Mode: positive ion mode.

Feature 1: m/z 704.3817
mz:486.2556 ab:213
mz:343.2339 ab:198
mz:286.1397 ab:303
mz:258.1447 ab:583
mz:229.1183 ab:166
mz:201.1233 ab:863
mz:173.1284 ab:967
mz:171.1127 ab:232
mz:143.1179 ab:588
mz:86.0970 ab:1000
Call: Ion C30H54N7O12+, likely [M+H]+ of C30H53N7O12; structure open. Estimated probability 0.99. Retention 4.8 min.
Peak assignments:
86.0970: C5H12N+
143.1179: C7H15N2O+
171.1127: C8H15N2O2+
173.1284: C8H17N2O2+
201.1233: C9H17N2O3+
229.1183: C10H17N2O4+
258.1447: C11H20N3O4+
286.1397: C12H20N3O5+
343.2339: C16H31N4O4+

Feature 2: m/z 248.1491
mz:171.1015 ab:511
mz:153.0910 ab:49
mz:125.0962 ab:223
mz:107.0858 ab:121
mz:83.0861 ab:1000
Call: Ion C11H22NO5+, likely [M+NH4]+ of C11H18O5; structure open. Estimated probability 0.91. Retention 5.0 min.
Peak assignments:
83.0861: C6H11+
107.0858: C8H11+
125.0962: C8H13O+
153.0910: C9H13O2+
171.1015: C9H15O3+

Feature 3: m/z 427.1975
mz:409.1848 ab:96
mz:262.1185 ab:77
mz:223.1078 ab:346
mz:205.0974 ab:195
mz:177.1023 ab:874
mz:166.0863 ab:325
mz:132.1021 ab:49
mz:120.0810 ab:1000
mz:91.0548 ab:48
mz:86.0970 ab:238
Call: Ion C22H27N4O5+, likely [M+H]+ of C22H26N4O5; structure open. Likely class: Carboxylic acids and derivatives. Estimated probability 0.97. Retention 5.0 min.
Peak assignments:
86.0970: C5H12N+
91.0548: C7H7+
120.0810: C8H10N+
132.1021: C6H14NO2+
166.0863: C9H12NO2+
177.1023: C10H13N2O+
205.0974: C11H13N2O2+
223.1078: C11H15N2O3+
262.1185: C13H16N3O3+
Chance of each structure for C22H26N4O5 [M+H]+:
PheGlyGlyPhe, NC(Cc1ccccc1)C(=O)NCC(=O)NCC(=O)NC(Cc1ccccc1)C(=O)O 0.12
NCC(=O)NC(Cc1ccccc1)C(=O)NCC(=O)NC(Cc1ccccc1)C(=O)O (in silico) 0.09
NC(Cc1ccccc1)C(=O)NCC(=O)NC(Cc1ccccc1)C(=O)NCC(=O)O 0.03
NCC(=O)NC(Cc1ccccc1)C(=O)OC(=O)C(Cc1ccccc1)NC(=O)CN (in silico) 0.03
not listed 0.73

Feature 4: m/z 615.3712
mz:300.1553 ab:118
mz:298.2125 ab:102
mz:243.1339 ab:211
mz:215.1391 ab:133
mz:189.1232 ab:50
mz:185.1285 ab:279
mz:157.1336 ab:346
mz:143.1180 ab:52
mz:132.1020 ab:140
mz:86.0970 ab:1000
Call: Ion C28H51N6O9+, likely [M+H]+ of C28H50N6O9; structure open. Estimated probability 0.99. Retention 5.0 min.
Peak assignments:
86.0970: C5H12N+
132.1020: C6H14NO2+
143.1180: C7H15N2O+
157.1336: C8H17N2O+
185.1285: C9H17N2O2+
189.1232: C8H17N2O3+
215.1391: C10H19N2O3+
243.1339: C11H19N2O4+
298.2125: C15H28N3O3+
300.1553: C13H22N3O5+

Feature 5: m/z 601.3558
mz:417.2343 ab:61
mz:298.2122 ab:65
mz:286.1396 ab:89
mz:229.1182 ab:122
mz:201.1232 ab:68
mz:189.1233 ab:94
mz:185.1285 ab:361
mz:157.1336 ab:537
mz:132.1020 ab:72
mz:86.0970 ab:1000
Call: Ion C27H49N6O9+, likely [M+H]+ of C27H48N6O9; structure open. Estimated probability 0.93. Retention 5.0 min.
Peak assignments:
86.0970: C5H12N+
132.1020: C6H14NO2+
157.1336: C8H17N2O+
185.1285: C9H17N2O2+
189.1233: C8H17N2O3+
201.1232: C9H17N2O3+
229.1182: C10H17N2O4+
286.1396: C12H20N3O5+
298.2122: C15H28N3O3+
417.2343: C18H33N4O7+

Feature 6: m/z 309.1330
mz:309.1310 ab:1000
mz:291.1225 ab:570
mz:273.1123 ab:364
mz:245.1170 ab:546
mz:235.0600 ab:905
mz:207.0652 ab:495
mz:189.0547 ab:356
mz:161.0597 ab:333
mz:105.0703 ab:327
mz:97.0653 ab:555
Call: No annotation. Retention 5.1 min.

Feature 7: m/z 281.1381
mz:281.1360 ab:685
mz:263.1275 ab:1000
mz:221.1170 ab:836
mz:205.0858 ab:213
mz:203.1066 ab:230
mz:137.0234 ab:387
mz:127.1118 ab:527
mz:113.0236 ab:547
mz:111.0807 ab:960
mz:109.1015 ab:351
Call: Not annotated. Retention 5.1 min.

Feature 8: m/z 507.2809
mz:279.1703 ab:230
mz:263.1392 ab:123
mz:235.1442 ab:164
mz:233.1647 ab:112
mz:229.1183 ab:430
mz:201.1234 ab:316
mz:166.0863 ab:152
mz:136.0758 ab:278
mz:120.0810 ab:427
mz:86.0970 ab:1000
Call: Ion C25H39N4O7+, likely [M+H]+ of C25H38N4O7; structure open. Estimated probability 0.95. Retention 5.2 min.
Peak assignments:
86.0970: C5H12N+
120.0810: C8H10N+
136.0758: C8H10NO+
166.0863: C9H12NO2+
201.1234: C9H17N2O3+
229.1183: C10H17N2O4+
233.1647: C14H21N2O+
235.1442: C13H19N2O2+
263.1392: C14H19N2O3+
279.1703: C15H23N2O3+

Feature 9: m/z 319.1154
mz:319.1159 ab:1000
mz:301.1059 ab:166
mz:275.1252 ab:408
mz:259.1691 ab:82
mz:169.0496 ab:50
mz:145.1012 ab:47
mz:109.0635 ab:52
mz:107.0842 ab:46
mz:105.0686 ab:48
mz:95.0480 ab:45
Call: Ion C15H20NaO6+, likely [M+Na]+ of C15H20O6; structure open. Estimated probability 0.97. Retention 5.3 min.
Peak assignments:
169.0496: C8H9O4+
275.1252: C14H20NaO4+
301.1059: C15H18NaO5+
319.1159: precursor

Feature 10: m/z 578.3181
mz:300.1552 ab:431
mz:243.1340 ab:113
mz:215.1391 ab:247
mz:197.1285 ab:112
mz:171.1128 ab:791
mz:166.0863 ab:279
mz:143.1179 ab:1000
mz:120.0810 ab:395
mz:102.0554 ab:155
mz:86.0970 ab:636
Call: Ion C28H44N5O8+, likely [M+H]+ of C28H43N5O8; structure open. Estimated probability 1.00. Retention 5.3 min.
Peak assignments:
86.0970: C5H12N+
102.0554: C4H8NO2+
120.0810: C8H10N+
143.1179: C7H15N2O+
166.0863: C9H12NO2+
171.1128: C8H15N2O2+
197.1285: C10H17N2O2+
215.1391: C10H19N2O3+
243.1340: C11H19N2O4+
300.1552: C13H22N3O5+

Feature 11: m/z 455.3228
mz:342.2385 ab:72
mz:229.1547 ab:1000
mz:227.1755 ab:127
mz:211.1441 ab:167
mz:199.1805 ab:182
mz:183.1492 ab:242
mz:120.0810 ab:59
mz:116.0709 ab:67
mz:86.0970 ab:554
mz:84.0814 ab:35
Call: Ion C23H43N4O5+, likely [M+H]+ of C23H42N4O5; structure open. Estimated probability 0.97. Retention 5.3 min.
Peak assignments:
86.0970: C5H12N+
116.0709: C5H10NO2+
120.0810: C8H10N+
183.1492: C10H19N2O+
199.1805: C11H23N2O+
211.1441: C11H19N2O2+
227.1755: C12H23N2O2+
229.1547: C11H21N2O3+
342.2385: C17H32N3O4+

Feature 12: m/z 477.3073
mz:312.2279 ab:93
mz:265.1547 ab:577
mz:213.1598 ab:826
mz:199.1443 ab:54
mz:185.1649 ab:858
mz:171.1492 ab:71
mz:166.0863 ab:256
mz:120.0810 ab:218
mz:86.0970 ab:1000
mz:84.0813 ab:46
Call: Ion C25H41N4O5+, likely [M+H]+ of C25H40N4O5; structure open. Estimated probability 0.99. Retention 5.3 min.
Peak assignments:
84.0813: C5H10N+
86.0970: C5H12N+
120.0810: C8H10N+
166.0863: C9H12NO2+
171.1492: C9H19N2O+
185.1649: C10H21N2O+
199.1443: C10H19N2O2+
213.1598: C11H21N2O2+
265.1547: C14H21N2O3+
312.2279: C16H30N3O3+
Chance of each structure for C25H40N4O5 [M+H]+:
CC(C)CC(N)C(=O)NC(C(=O)NC(C(=O)NC(Cc1ccccc1)C(=O)O)C(C)C)C(C)C (in silico) 0.11
CCC(C)C(N)C(=O)NC(C(=O)NC(C(=O)NC(Cc1ccccc1)C(=O)O)C(C)C)C(C)C (in silico) 0.07
not listed 0.82

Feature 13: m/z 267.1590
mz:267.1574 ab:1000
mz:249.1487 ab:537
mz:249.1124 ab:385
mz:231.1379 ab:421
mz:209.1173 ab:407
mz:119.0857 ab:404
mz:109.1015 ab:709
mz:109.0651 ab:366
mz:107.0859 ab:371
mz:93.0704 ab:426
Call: No confident match or formula. Retention 5.3 min.

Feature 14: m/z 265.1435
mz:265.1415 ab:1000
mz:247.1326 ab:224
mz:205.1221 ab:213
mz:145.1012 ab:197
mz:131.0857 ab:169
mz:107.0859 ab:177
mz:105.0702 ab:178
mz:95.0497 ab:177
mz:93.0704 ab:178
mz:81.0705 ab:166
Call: Not annotated. Retention 5.3 min.

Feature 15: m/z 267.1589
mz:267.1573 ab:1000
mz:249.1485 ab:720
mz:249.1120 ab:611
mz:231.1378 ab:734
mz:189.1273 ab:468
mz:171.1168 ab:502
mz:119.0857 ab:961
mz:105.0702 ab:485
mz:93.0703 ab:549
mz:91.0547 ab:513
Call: C15H22O4, [M+H]+: Verrucarol or an isomer (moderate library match). CC1=CC2OC3CC(O)C(C)(C2(CO)CC1)C31CO1. Retention 5.4 min.
Peak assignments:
91.0547: C7H7+
93.0703: C7H9+
105.0702: C8H9+
119.0857: C9H11+
171.1168: C13H15+
189.1273: C13H17O+
231.1378: C15H19O2+
249.1485: C15H21O3+
267.1573: precursor

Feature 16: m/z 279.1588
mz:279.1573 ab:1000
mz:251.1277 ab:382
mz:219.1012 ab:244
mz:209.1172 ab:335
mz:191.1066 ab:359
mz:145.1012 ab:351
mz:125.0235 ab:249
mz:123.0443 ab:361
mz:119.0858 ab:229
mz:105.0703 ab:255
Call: No annotation. Retention 5.4 min.

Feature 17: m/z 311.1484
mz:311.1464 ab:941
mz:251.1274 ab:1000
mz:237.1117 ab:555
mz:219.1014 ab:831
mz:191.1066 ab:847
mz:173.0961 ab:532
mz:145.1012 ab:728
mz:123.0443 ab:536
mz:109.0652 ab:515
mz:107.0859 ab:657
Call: No annotation. Retention 5.5 min.

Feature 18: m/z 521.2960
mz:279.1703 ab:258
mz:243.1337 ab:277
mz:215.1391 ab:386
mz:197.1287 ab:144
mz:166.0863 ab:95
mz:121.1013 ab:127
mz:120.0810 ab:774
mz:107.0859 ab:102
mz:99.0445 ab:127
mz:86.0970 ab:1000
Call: Composition C26H41N4O7+; not identified further. Estimated probability 1.00. Retention 5.5 min.
Peak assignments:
86.0970: C5H12N+
99.0445: C5H7O2+
107.0859: C8H11+
120.0810: C8H10N+
166.0863: C9H12NO2+
197.1287: C10H17N2O2+
215.1391: C10H19N2O3+
243.1337: C11H19N2O4+
279.1703: C15H23N2O3+

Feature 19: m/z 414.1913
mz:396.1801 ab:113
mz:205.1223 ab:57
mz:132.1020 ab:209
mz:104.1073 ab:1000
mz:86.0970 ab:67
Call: Ion C23H28NO6+; neutral C23H27NO6, RDBE 11; structure open. Retention 5.5 min.
Peak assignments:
86.0970: C5H12N+
104.1073: C5H14NO+
132.1020: C6H14NO2+
205.1223: C13H17O2+
396.1801: C23H26NO5+

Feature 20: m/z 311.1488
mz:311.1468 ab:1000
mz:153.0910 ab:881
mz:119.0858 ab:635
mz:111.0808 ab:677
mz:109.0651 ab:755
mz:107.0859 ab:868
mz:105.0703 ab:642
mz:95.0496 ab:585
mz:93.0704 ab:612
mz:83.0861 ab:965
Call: Not annotated. Retention 5.6 min.

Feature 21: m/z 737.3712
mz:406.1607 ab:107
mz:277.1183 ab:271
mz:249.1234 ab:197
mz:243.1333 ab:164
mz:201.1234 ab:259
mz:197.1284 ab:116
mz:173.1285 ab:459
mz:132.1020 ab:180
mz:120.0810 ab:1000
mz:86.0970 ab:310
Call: Ion C34H53N6O12+, likely [M+H]+ of C34H52N6O12; structure open. Estimated probability 0.99. Retention 5.6 min.
Peak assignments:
86.0970: C5H12N+
120.0810: C8H10N+
132.1020: C6H14NO2+
173.1285: C8H17N2O2+
197.1284: C10H17N2O2+
201.1234: C9H17N2O3+
243.1333: C11H19N2O4+
249.1234: C13H17N2O3+
277.1183: C14H17N2O4+
406.1607: C19H24N3O7+

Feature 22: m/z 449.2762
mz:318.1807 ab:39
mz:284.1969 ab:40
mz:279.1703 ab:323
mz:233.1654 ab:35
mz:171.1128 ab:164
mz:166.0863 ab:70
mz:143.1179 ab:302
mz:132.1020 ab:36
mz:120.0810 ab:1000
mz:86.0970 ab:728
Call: Ion C23H37N4O5+, likely [M+H]+ of C23H36N4O5; structure open. Estimated probability 0.96. Retention 5.6 min.
Peak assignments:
86.0970: C5H12N+
120.0810: C8H10N+
143.1179: C7H15N2O+
166.0863: C9H12NO2+
171.1128: C8H15N2O2+
279.1703: C15H23N2O3+
284.1969: C14H26N3O3+

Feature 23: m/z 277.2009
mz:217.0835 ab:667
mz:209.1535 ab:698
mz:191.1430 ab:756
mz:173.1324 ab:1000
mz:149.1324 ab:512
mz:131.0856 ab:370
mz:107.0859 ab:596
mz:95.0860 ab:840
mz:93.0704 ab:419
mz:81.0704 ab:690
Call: Ion C14H29O5+, likely [M+H]+ of C14H28O5; structure open. Estimated probability 0.98. Retention 5.7 min.
Peak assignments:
81.0704: C6H9+
93.0704: C7H9+
95.0860: C7H11+
107.0859: C8H11+
149.1324: C11H17+
173.1324: C13H17+
191.1430: C13H19O+
209.1535: C13H21O2+

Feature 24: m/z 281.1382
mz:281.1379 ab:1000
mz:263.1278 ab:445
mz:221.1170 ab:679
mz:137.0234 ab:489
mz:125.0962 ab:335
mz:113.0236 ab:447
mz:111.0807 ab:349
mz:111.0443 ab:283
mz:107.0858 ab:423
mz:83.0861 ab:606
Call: Composition C15H21O5+; not identified further. Estimated probability 1.00. Retention 5.7 min.
Peak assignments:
83.0861: C6H11+
107.0858: C8H11+
111.0443: C6H7O2+
111.0807: C7H11O+
113.0236: C5H5O3+
125.0962: C8H13O+
137.0234: C7H5O3+
221.1170: C13H17O3+
263.1278: C15H19O4+
281.1379: precursor

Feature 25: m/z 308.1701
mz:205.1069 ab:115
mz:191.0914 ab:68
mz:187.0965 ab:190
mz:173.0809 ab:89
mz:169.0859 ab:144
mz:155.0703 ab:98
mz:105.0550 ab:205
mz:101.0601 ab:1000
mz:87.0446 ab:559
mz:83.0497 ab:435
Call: Ion C13H26NO7+, likely [M+NH4]+ of C13H22O7; structure open. Estimated probability 1.00. Retention 5.7 min.
Peak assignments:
83.0497: C5H7O+
87.0446: C4H7O2+
101.0601: C5H9O2+
105.0550: C4H9O3+
155.0703: C8H11O3+
169.0859: C9H13O3+
173.0809: C8H13O4+
187.0965: C9H15O4+
191.0914: C8H15O5+
205.1069: C9H17O5+
Chance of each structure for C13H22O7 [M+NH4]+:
COC(=O)CC(C)OC(=O)CC(C)OC(=O)CC(C)O 0.13
3-[3-(4-hydroxybutanoyloxy)pentanoyloxy]butanoic acid, CCC(CC(=O)OC(C)CC(=O)O)OC(=O)CCCO 0.04
not listed 0.83

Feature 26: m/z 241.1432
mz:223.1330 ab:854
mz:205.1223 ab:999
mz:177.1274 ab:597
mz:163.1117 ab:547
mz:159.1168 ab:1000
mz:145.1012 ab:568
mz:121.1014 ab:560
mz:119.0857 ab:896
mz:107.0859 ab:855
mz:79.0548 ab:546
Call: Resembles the [M+H-H2O]+ spectrum of Dihydroartemisinin (CC1CCC2C(C)C(O)OC3OC4(C)CCC1C32OO4, m/z 267.1591); the precursor differs by -C2H2. That gives C13H21O4+. The formula is firmer than the structure. Retention 5.7 min.
Peak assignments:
79.0548: C6H7+
107.0859: C8H11+
119.0857: C9H11+
159.1168: C12H15+
163.1117: C11H15O+
177.1274: C12H17O+
205.1223: C13H17O2+
223.1330: C13H19O3+

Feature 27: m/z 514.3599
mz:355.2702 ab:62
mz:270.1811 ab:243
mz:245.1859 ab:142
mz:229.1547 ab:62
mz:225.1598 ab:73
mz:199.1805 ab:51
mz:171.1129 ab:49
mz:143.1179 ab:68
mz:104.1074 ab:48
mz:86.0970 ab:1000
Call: Ion C25H48N5O6+, likely [M+H]+ of C25H47N5O6; structure open. Estimated probability 0.97. Retention 5.7 min.
Peak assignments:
86.0970: C5H12N+
104.1074: C5H14NO+
143.1179: C7H15N2O+
171.1129: C8H15N2O2+
199.1805: C11H23N2O+
225.1598: C12H21N2O2+
229.1547: C11H21N2O3+
245.1859: C12H25N2O3+
270.1811: C13H24N3O3+
355.2702: C18H35N4O3+

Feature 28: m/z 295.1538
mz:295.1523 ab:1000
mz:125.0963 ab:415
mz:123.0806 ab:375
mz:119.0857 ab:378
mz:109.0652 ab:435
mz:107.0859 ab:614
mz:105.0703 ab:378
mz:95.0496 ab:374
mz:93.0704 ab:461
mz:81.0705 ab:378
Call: Not annotated. Retention 5.8 min.

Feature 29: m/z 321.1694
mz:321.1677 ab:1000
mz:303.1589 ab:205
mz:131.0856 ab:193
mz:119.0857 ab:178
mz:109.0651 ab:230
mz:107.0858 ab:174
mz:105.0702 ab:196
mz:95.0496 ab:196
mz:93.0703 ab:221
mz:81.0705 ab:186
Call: Unassigned. Retention 5.8 min.

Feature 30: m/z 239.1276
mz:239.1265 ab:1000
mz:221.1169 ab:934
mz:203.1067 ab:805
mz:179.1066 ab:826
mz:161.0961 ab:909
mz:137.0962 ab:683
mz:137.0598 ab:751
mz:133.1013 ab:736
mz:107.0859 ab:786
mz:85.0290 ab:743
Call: No annotation. Retention 5.9 min.

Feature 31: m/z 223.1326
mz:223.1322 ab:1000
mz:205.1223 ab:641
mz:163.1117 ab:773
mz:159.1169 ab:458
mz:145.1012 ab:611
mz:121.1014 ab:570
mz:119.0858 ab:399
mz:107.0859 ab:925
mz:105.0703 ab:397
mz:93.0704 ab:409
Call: Level 3: related to the [M+H]+ ion of Eremofortin B, C=C(C)C1CC2(C)C(=CC1=O)C1OC1C(O)C2C, with -C2H2 (-26.0157 Da). Formula C13H18O3, [M+H]+. The link is tentative. Retention 6.0 min.
Peak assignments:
93.0704: C7H9+
105.0703: C8H9+
107.0859: C8H11+
119.0858: C9H11+
159.1169: C12H15+
163.1117: C11H15O+
205.1223: C13H17O2+
223.1322: precursor

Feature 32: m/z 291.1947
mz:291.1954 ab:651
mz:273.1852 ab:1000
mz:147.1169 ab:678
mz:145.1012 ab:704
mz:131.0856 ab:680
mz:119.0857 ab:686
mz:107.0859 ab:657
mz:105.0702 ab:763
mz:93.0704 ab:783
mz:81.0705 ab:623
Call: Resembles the [M+H-2H2O]+ spectrum of Dihydroartemisinin (CC1CCC2C(C)C(O)OC3OC4(C)CCC1C32OO4, m/z 249.1485); the precursor differs by +C3H6. Ion formula C18H27O3+. The link is tentative. Retention 6.1 min.
Peak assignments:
81.0705: C6H9+
93.0704: C7H9+
105.0702: C8H9+
107.0859: C8H11+
119.0857: C9H11+
147.1169: C11H15+
273.1852: C18H25O2+
291.1954: precursor

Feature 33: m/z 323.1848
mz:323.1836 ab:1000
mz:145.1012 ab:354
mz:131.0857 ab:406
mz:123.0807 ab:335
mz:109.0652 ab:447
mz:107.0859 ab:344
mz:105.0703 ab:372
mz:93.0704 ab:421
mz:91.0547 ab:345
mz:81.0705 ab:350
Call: Unassigned. Retention 6.3 min.

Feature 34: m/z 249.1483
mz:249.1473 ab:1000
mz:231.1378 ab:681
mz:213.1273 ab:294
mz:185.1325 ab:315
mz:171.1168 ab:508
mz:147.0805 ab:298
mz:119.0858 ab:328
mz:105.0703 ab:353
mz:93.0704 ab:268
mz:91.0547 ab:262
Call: No annotation. Retention 6.3 min.

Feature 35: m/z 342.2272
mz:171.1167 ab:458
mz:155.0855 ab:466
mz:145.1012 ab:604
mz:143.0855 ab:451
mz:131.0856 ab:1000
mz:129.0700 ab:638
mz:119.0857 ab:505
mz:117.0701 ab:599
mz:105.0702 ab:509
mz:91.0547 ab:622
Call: Ion C18H32NO5+, likely [M+NH4]+ of C18H28O5; structure open. Estimated probability 0.99. Retention 6.4 min.
Peak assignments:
91.0547: C7H7+
105.0702: C8H9+
117.0701: C9H9+
119.0857: C9H11+
129.0700: C10H9+
143.0855: C11H11+
155.0855: C12H11+
171.1167: C13H15+

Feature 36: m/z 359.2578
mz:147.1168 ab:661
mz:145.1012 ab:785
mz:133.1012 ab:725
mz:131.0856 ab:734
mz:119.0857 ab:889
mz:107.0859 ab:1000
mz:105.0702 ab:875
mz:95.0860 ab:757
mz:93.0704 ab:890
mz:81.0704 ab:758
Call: Composition C23H35O3+; not identified further. Estimated probability 1.00. Retention 6.5 min.
Peak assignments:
81.0704: C6H9+
93.0704: C7H9+
95.0860: C7H11+
105.0702: C8H9+
107.0859: C8H11+
119.0857: C9H11+
147.1168: C11H15+

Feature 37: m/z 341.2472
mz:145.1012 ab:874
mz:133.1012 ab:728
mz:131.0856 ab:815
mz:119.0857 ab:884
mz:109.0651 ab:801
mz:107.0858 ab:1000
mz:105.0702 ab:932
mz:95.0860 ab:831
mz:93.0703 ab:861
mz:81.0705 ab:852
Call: Composition C23H33O2+; not identified further. Estimated probability 1.00. Retention 6.5 min.
Peak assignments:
81.0705: C6H9+
93.0703: C7H9+
95.0860: C7H11+
105.0702: C8H9+
107.0858: C8H11+
109.0651: C7H9O+
119.0857: C9H11+

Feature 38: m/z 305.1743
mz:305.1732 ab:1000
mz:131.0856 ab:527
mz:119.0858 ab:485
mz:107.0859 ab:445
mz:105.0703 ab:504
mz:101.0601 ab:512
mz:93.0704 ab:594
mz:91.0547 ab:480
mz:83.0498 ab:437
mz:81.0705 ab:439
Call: Unknown. Retention 6.5 min.

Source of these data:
Source given for the study: environmental samples
Instrument: Q Exactive
Material: seawater dissolved organic matter
Setting: sea foam
Extract: PPL solid-phase extraction
Data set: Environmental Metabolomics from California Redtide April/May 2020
